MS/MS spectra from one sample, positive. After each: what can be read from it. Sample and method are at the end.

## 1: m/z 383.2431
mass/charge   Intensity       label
     55.055         517     C4H7+
     57.034         307    C3H5O+
     67.055         649     C5H7+
     69.071         387     C5H9+
     79.055         551     C6H7+
     81.034         511    C5H5O+
     81.071        1000     C6H9+
     83.086         346    C6H11+
     85.029         328   C4H5O2+
     91.055         462     C7H7+
     93.071         457     C7H9+
     95.050         349    C6H7O+
     95.086         323    C7H11+
     97.102         355    C7H13+
    105.070         373     C8H9+
    123.081         332   C8H11O+
    125.096         342   C8H13O+
    189.112         347 C9H17O4+ loss of C12H18O2
    193.123         423 C12H17O2+ loss of C9H18O4
    211.133         467 C12H19O3+ loss of C9H16O3
    291.196         625 C18H27O3+ loss of C3H8O3
    383.241         764 C21H35O6+ (precursor)
Call: The ion is C21H35O6+. (p = 1.00). Energy setting: 27.5.

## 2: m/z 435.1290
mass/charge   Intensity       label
     91.055         124     C7H7+
    107.050         150    C7H7O+
    119.049          61    C8H7O+
    123.044          52   C7H7O2+
    127.040          43   C6H7O3+
    130.065          59
    137.023         285   C7H5O3+
    137.060         175   C8H9O2+
    149.024          84   C8H5O3+
    150.056          47
    181.064          44   C13H9O+
    197.060          72  C13H9O2+
    199.076         374 C13H11O2+
    215.070        1000 C13H11O3+
    223.123          61
    227.070         195 C14H11O3+
    243.065         805 C14H11O4+ loss of C7H12O6
    255.066         340 C15H11O4+ loss of C6H12O6
    267.112          63
    273.076         506 C15H13O5+ loss of C6H10O5
    299.139          86
    359.173          46
Call: C21H23O10+; most likely C21H22O10 as [M+H]+. No structure assigned. (p = 0.84). Energy setting: 27.5.

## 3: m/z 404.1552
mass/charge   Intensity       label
     69.034          74    C4H5O+
     78.035         113    C5H4N+
     81.034         153    C5H5O+
     85.029          71   C4H5O2+
     97.029          46   C5H5O2+
    101.060          49   C5H9O2+
    106.029         521   C6H4NO+
    109.029          97   C6H5O2+
    124.040        1000  C6H6NO2+
    127.039          75   C6H7O3+
    250.071         183
    268.082         622 C12H14NO6+ loss of C5H12O4
    286.092          40 C12H16NO7+ loss of C5H10O3
    404.155          99 C17H26NO10+ (precursor)
Call: C17H26NO10+; most likely C17H25NO10 as [M+H]+. No structure assigned. (p = 0.96). Energy setting: 27.5.

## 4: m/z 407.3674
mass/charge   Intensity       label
     67.055         188     C5H7+
     69.071         235     C5H9+
     81.071         598     C6H9+
     93.071         260     C7H9+
     95.086         636    C7H11+
    105.070         228     C8H9+
    107.086         408    C8H11+
    109.102         459    C8H13+
    119.086         256    C9H11+
    121.102         332    C9H13+
    123.117         228    C9H15+
    133.101         182   C10H13+
    135.117         212   C10H15+
    137.133         212   C10H17+
    145.102         160   C11H13+
    147.117         185   C11H15+
    149.133         179   C11H17+
    159.117         256   C12H15+
    161.133         185   C12H17+
    187.149         149   C14H19+
    189.164         138   C14H21+
    407.368        1000 C30H47+ (precursor)
Call: The ion is C30H47+. (p = 0.97). Energy setting: 27.5.

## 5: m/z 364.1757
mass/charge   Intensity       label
    164.071          17 C9H10NO2+
    168.126          16
    195.081          34 C14H11O+ loss of C5H15NO5
    209.098          24
    210.105          55
    211.076          14
    226.101          35
    229.111          17 C14H15NO2+•
    230.119          16 C14H16NO2+ loss of C5H10O4
    238.099          13 C16H14O2+•
    239.107          18 C16H15O2+ loss of C3H11NO4
    241.124          43 C16H17O2+ loss of C3H9NO4
    242.118          97 C15H16NO2+ loss of C4H10O4
    256.096          23
    256.133          65 C16H18NO2+ loss of C3H8O4
    258.113          23 C15H16NO3+ loss of C4H10O3
    260.129          26 C15H18NO3+ loss of C4H8O3
    271.120         102 C16H17NO3+•
    272.128          69 C16H18NO3+ loss of C3H8O3
    273.136          52 C16H19NO3+•
    346.166          35 C19H24NO5+ loss of H2O
    364.176        1000 C19H26NO6+ (precursor)
Call: C19H26NO6+; most likely C19H25NO6 as [M+H]+. No structure assigned. (p = 0.97). Energy setting: 27.5.

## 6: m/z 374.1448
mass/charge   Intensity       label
     91.055          31
     93.070          71     C7H9+
    103.055          47     C8H7+
    121.065        1000    C8H9O+
    138.091         272  C8H12NO+
Call: The ion is C16H24NO9+. (p = 0.99). Energy setting: 27.5.

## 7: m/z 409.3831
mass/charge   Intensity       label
     55.055         180     C4H7+
     67.055         279     C5H7+
     69.071         442     C5H9+
     81.071         940     C6H9+
     83.086         189    C6H11+
     93.070         258     C7H9+
     95.086         757    C7H11+
    105.070         156     C8H9+
    107.086         417    C8H11+
    109.102         510    C8H13+
    119.086         251    C9H11+
    121.101         340    C9H13+
    123.117         330    C9H15+
    133.101         183   C10H13+
    135.117         267   C10H15+
    137.132         232   C10H17+
    147.117         137   C11H15+
    149.133         234   C11H17+
    161.132         170   C12H17+
    163.149         139   C12H19+
    175.149         149   C13H19+
    409.383        1000 C30H49+ (precursor)
Call: The ion is C30H49+. (p = 1.00). Energy setting: 27.5.

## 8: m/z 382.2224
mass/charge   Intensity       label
    164.071          90 C9H10NO2+
    177.079         220 C10H11NO2+•
    274.180          57 C17H24NO2+ loss of C3H8O4
    302.175         108 C18H24NO3+ loss of C2H8O3
    320.186        1000 C18H26NO4+ loss of C2H6O2
    364.212         297 C20H30NO5+ loss of H2O
    382.223         201 C20H32NO6+ (precursor)
Call: C20H32NO6+; most likely C20H31NO6 as [M+H]+. No structure assigned. (p = 0.99). Energy setting: 27.5.

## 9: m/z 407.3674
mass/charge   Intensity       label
     69.071         168     C5H9+
     81.071         396     C6H9+
     93.071         170     C7H9+
     95.086         691    C7H11+
    105.070         211     C8H9+
    107.086         352    C8H11+
    109.102         474    C8H13+
    119.086         267    C9H11+
    121.102         268    C9H13+
    123.117         213    C9H15+
    133.101         250   C10H13+
    135.117         203   C10H15+
    137.133         156   C10H17+
    147.117         168   C11H15+
    159.117         151   C12H15+
    161.133         157   C12H17+
    177.164         158   C13H21+
    189.164         205   C14H21+
    191.180         166   C14H23+
    203.180         220   C15H23+
    217.195         222 C16H25+ loss of C14H22
    407.367        1000 C30H47+ (precursor)
Call: The ion is C30H47+. (p = 0.97). Energy setting: 27.5.

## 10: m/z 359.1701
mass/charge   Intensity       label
     55.055         285     C4H7+
     67.055         341     C5H7+
     69.034         588    C4H5O+
     69.071        1000     C5H9+
     71.086         190    C5H11+
     79.055         220     C6H7+
     81.034         728    C5H5O+
     81.071         298     C6H9+
     85.029         399   C4H5O2+
     87.008         203   C3H3O3+
     93.070         232     C7H9+
     95.050         207    C6H7O+
     95.086         253    C7H11+
     99.081         184   C6H11O+
    109.029         301   C6H5O2+
    109.102         191    C8H13+
    123.044         344   C7H7O2+
    127.039         522   C6H7O3+
    137.060         222   C8H9O2+
    195.138         206 C12H19O2+ loss of C5H8O6
    219.139         226 C14H19O2+ loss of C3H8O6
    237.148         201 C14H21O3+ loss of C3H6O5
Call: The ion is C17H27O8+. (p = 0.93). Energy setting: 27.5.

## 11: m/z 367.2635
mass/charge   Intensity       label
     67.055         437     C5H7+
     79.055         343     C6H7+
     81.071         500     C6H9+
     91.055         528     C7H7+
     93.070         771     C7H9+
     95.050         326    C6H7O+
     95.086         529    C7H11+
    105.070         934     C8H9+
    107.086         640    C8H11+
    109.102         403    C8H13+
    119.086        1000    C9H11+
    121.101         552    C9H13+
    131.086         575   C10H11+
    133.101         577   C10H13+
    143.086         457   C11H11+
    145.101         629   C11H13+
    157.101         518   C12H13+
    159.117         403   C12H15+
    161.096         411  C11H13O+
    171.117         264 C13H15+ loss of C12H20O2
    173.133         259 C13H17+ loss of C12H18O2
    209.133         233 C16H17+ loss of C9H18O2
Call: The ion is C25H35O2+. Class: Prenol lipids. (p = 0.99). Energy setting: 27.5.
Structure candidates, most likely first: 19% CC(C=O)=CC=CC=C(C)C=CC=C(C)C=CC1C(C)=CC(O)CC1(C)C as [M+H]+; 8% CC(C=O)=CC=CC=C(C)C=CC=C(C)C=CC1(O)C(C)(C)CCCC1(C)O as [M+H-H2O]+; 73% other

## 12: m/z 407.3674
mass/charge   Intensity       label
     67.055         212     C5H7+
     69.071         274     C5H9+
     81.071         466     C6H9+
     93.070         239     C7H9+
     95.086         898    C7H11+
    105.070         250     C8H9+
    107.086         365    C8H11+
    109.102         528    C8H13+
    119.086         289    C9H11+
    121.101         320    C9H13+
    123.117         259    C9H15+
    133.101         300   C10H13+
    135.117         186   C10H15+
    147.117         218   C11H15+
    159.117         164   C12H15+
    161.133         203   C12H17+
    189.164         233   C14H21+
    191.180         180   C14H23+
    203.180         184   C15H23+
    217.195         245 C16H25+ loss of C14H22
    255.211         160 C19H27+ loss of C11H20
    407.367        1000 C30H47+ (precursor)
Call: The ion is C30H47+. (p = 0.97). Energy setting: 27.5.

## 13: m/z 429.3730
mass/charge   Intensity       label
     55.055          41     C4H7+
     57.071         164     C4H9+
     67.055          53     C5H7+
     69.071          55     C5H9+
     71.086         117    C5H11+
     81.071          87     C6H9+
     85.102          56    C6H13+
     95.086          71    C7H11+
    107.086          67    C8H11+
    109.102          63    C8H13+
    135.081          51   C9H11O+
    137.096         100   C9H13O+
    149.096         158  C10H13O+
    159.117          41   C12H15+
    163.112         229  C11H15O+
    165.091        1000 C10H13O2+
    175.112          56  C12H15O+
    177.091         135 C11H13O2+
    191.107         110 C12H15O2+
    205.123         117 C13H17O2+
    219.138          65 C14H19O2+
    429.373         585 C29H49O2+ (precursor)
Call: The ion is C29H49O2+. Class: Prenol lipids. (p = 0.99). Energy setting: 27.5.

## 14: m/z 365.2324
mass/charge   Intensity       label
     55.055         304     C4H7+
     57.034         108    C3H5O+
     67.055         355     C5H7+
     69.034         136    C4H5O+
     69.071         353     C5H9+
     79.055         301     C6H7+
     81.071         214     C6H9+
     83.086         100    C6H11+
     91.055         156     C7H7+
     93.070         160     C7H9+
     95.086         109    C7H11+
     97.029         200   C5H5O2+
     97.102         188    C7H13+
    105.070         115     C8H9+
    107.086         149    C8H11+
    109.102         117    C8H13+
    119.086         123    C9H11+
    125.096         119   C8H13O+
    223.133         330 C13H19O3+ loss of C8H14O2
    273.185         141 C18H25O2+ loss of C3H8O3
    291.196        1000 C18H27O3+ loss of C3H6O2
    365.232         546 C21H33O5+ (precursor)
Call: The ion is C21H33O5+. (p = 0.99). Energy setting: 27.5.

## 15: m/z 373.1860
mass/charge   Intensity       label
     67.055         239     C5H7+
     69.034         211    C4H5O+
     69.071         186     C5H9+
     79.055         159     C6H7+
     81.034         438    C5H5O+
     81.071         714     C6H9+
     85.029         160   C4H5O2+
     91.055         287     C7H7+
     93.071         152     C7H9+
     95.086         162    C7H11+
     97.029         152   C5H5O2+
    105.070         331     C8H9+
    109.029         233   C6H5O2+
    119.086         295    C9H11+
    121.102         226    C9H13+
    123.117         289    C9H15+
    127.039         217   C6H7O3+
    137.060        1000   C8H9O2+
    147.117         796   C11H15+
    165.128         469  C11H17O+
    201.055         150 C12H9O3+ loss of C6H20O5
    229.143         201 C12H21O4+ loss of C6H8O4
Call: Ion formula probably C18H29O8+. (p = 0.81). Energy setting: 27.5.

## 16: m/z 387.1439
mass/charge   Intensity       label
     79.055          49     C6H7+
     81.071          53     C6H9+
    107.050         192    C7H7O+
    123.044          80   C7H7O2+
    125.060          56   C7H9O2+
    135.044          54   C8H7O2+
    137.060        1000   C8H9O2+
    147.044          90   C9H7O2+
    149.060          49   C9H9O2+
    153.055          60   C8H9O3+
    163.039          57   C9H7O3+
    171.081          97  C12H11O+
    177.055          53  C10H9O3+
    189.091          51 C12H13O2+ loss of C9H10O5
    199.076         110 C13H11O2+ loss of C8H12O5
    217.086         312 C13H13O3+ loss of C8H10O4
    219.065          58 C12H11O4+ loss of C9H12O3
    227.071          60 C14H11O3+ loss of C7H12O4
    233.082         117 C13H13O4+ loss of C8H10O3
    245.081         123 C14H13O4+ loss of C7H10O3
    369.134         769 C21H21O6+ loss of H2O
    387.144         413 C21H23O7+ (precursor)
Call: The ion is C21H23O7+. Class: Isoflavonoids. (p = 1.00). Energy setting: 27.5.

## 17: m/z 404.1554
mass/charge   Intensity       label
     69.034          80    C4H5O+
     78.035         109    C5H4N+
     81.034         127    C5H5O+
     85.029          99   C4H5O2+
     97.029          37
    101.060          40   C5H9O2+
    106.029         474   C6H4NO+
    109.029          91   C6H5O2+
    124.040        1000  C6H6NO2+
    127.039          66   C6H7O3+
    232.061          37
    250.071         160
    268.082         626 C12H14NO6+ loss of C5H12O4
    286.093          36
    404.155          94 C17H26NO10+ (precursor)
Call: The ion is C17H26NO10+. (p = 0.98). Energy setting: 27.5.

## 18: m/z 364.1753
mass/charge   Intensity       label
    179.086          19 C14H11+ loss of C5H15NO6
    194.072          18 C14H10O+•
    195.081          45 C14H11O+ loss of C5H15NO5
    209.096          31
    210.104         143 C15H14O+•
    211.076          23
    225.091          16
    226.100          58 C15H14O2+•
    241.123          68 C16H17O2+ loss of C3H9NO4
    242.117          59 C15H16NO2+ loss of C4H10O4
    246.113          16 C14H16NO3+ loss of C5H10O3
    251.107          23 C17H15O2+ loss of C2H11NO4
    254.095          30 C16H14O3+•
    256.133          33 C16H18NO2+ loss of C3H8O4
    260.128          35 C15H18NO3+ loss of C4H8O3
    262.109          22
    269.117          23 C17H17O3+ loss of C2H9NO3
    271.120          66 C16H17NO3+•
    272.128          46 C16H18NO3+ loss of C3H8O3
    273.135          27 C16H19NO3+•
    296.128          23 C18H18NO3+ loss of CH8O3
    364.175        1000 C19H26NO6+ (precursor)
Call: C19H26NO6+; most likely C19H25NO6 as [M+H]+. No structure assigned. (p = 0.97). Energy setting: 27.5.

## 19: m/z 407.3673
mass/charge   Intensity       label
     67.055         212     C5H7+
     69.071         385     C5H9+
     81.071         759     C6H9+
     83.086         142    C6H11+
     93.071         249     C7H9+
     95.086         554    C7H11+
    105.070         242     C8H9+
    107.086         318    C8H11+
    109.102         474    C8H13+
    119.086         266    C9H11+
    121.101         328    C9H13+
    123.117         216    C9H15+
    133.101         197   C10H13+
    135.117         212   C10H15+
    145.101         174   C11H13+
    147.117         193   C11H15+
    149.133         177   C11H17+
    159.117         241   C12H15+
    161.133         149   C12H17+
    173.133         169   C13H17+
    187.148         162   C14H19+
    407.367        1000 C30H47+ (precursor)
Call: The ion is C30H47+. (p = 0.97). Energy setting: 27.5.

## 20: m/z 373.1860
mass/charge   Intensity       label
     67.055         239     C5H7+
     69.034         211    C4H5O+
     69.071         186     C5H9+
     79.055         159     C6H7+
     81.034         438    C5H5O+
     81.071         714     C6H9+
     85.029         160   C4H5O2+
     91.055         287     C7H7+
     93.071         152     C7H9+
     95.086         162    C7H11+
     97.029         152   C5H5O2+
    105.070         331     C8H9+
    109.029         233   C6H5O2+
    119.086         295    C9H11+
    121.102         226    C9H13+
    123.117         289    C9H15+
    127.039         217   C6H7O3+
    137.060        1000   C8H9O2+
    147.117         796   C11H15+
    165.128         469  C11H17O+
    201.055         150 C12H9O3+ loss of C6H20O5
    229.143         201 C12H21O4+ loss of C6H8O4
Call: Ion formula probably C18H29O8+. (p = 0.81). Energy setting: 27.5.

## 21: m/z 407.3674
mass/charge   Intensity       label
     67.055         162     C5H7+
     69.071         185     C5H9+
     81.071         386     C6H9+
     93.070         190     C7H9+
     95.086         695    C7H11+
    105.070         213     C8H9+
    107.086         353    C8H11+
    109.102         425    C8H13+
    119.086         255    C9H11+
    121.101         269    C9H13+
    123.117         199    C9H15+
    133.101         231   C10H13+
    135.117         193   C10H15+
    137.133         165   C10H17+
    147.117         168   C11H15+
    159.117         154   C12H15+
    161.133         150   C12H17+
    177.164         163   C13H21+
    201.164         160   C15H21+
    203.180         234   C15H23+
    217.195         184 C16H25+ loss of C14H22
    407.367        1000 C30H47+ (precursor)
Call: The ion is C30H47+. (p = 0.97). Energy setting: 27.5.

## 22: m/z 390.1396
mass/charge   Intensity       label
     69.034         107    C4H5O+
     78.035         141    C5H4N+
     81.034         165    C5H5O+
     85.029         102   C4H5O2+
     97.029          44   C5H5O2+
    106.029         566   C6H4NO+
    109.029         114   C6H5O2+
    124.040        1000  C6H6NO2+
    127.039          63   C6H7O3+
    232.061          47
    250.071         194
    268.082         607 C12H14NO6+ loss of C4H10O4
    390.140          76 C16H24NO10+ (precursor)
Call: C16H24NO10+; most likely C16H23NO10 as [M+H]+. No structure assigned. (p = 0.98). Energy setting: 27.5.
Structure candidates for C16H23NO10 [M+H]+, most likely first: 22% O=C(OCC1OC(OCC(O)C(O)CO)C(O)C(O)C1O)c1cccnc1 (in silico); 78% other

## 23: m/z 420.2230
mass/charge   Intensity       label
     79.055          73     C6H7+
     81.071        1000     C6H9+
     85.029          41   C4H5O2+
     95.086         128    C7H11+
    127.039          34
    137.133         205   C10H17+
Call: C19H34NO9+; most likely C19H30O9 as [M+NH4]+. No structure assigned. (p = 0.98). Energy setting: 27.5.
Structure candidates for C19H30O9 [M+NH4]+, most likely first: 44% C=CC(C)(CCC=C(C)C)OC1OC(COC(=O)CC(=O)O)C(O)C(O)C1O; 33% CC(C)=CCCC(C)=CCOC1OC(COC(=O)CC(=O)O)C(O)C(O)C1O; 23% other

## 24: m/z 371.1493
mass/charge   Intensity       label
     79.055         101     C6H7+
     91.055          74     C7H7+
    105.070          93     C8H9+
    107.050         169    C7H7O+
    123.045          76   C7H7O2+
    129.070         103    C10H9+
    137.060         104   C8H9O2+
    159.081          88  C11H11O+
    161.060         117  C10H9O2+
    167.071        1000  C9H11O3+
    175.076         209 C11H11O2+ loss of C10H12O4
    187.076         301 C12H11O2+ loss of C9H12O4
    191.070          68 C11H11O3+ loss of C10H12O3
    199.076          93 C13H11O2+ loss of C8H12O4
    217.086          77 C13H13O3+ loss of C8H10O3
    249.091         100 C17H13O2+ loss of C4H10O4
    277.087          74 C18H13O3+ loss of C3H10O3
    281.118         112 C18H17O3+ loss of C3H6O3
    309.112         148 C19H17O4+ loss of C2H6O2
    321.112         105 C20H17O4+ loss of CH6O2
    341.139         175 C20H21O5+ loss of CH2O
    353.140         107 C21H21O5+ loss of H2O
Call: Ion formula probably C21H23O6+. (p = 0.88). Energy setting: 27.5.

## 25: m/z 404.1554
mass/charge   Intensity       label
     53.039          31
     69.034          83    C4H5O+
     78.035         119    C5H4N+
     81.034         139    C5H5O+
     85.029          91   C4H5O2+
     97.029          43   C5H5O2+
    106.029         485   C6H4NO+
    109.029          94   C6H5O2+
    124.040        1000  C6H6NO2+
    127.039          49   C6H7O3+
    232.060          39
    250.071         145
    268.082         584 C12H14NO6+ loss of C5H12O4
    404.155          56 C17H26NO10+ (precursor)
Call: The ion is C17H26NO10+. (p = 0.98). Energy setting: 27.5.

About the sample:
Organism listed for the study: Erythrina variegata
Acquired on: Q Exactive
Project: Reference metabolome of Erythrina variegata, several tissues, redundant spectra removed
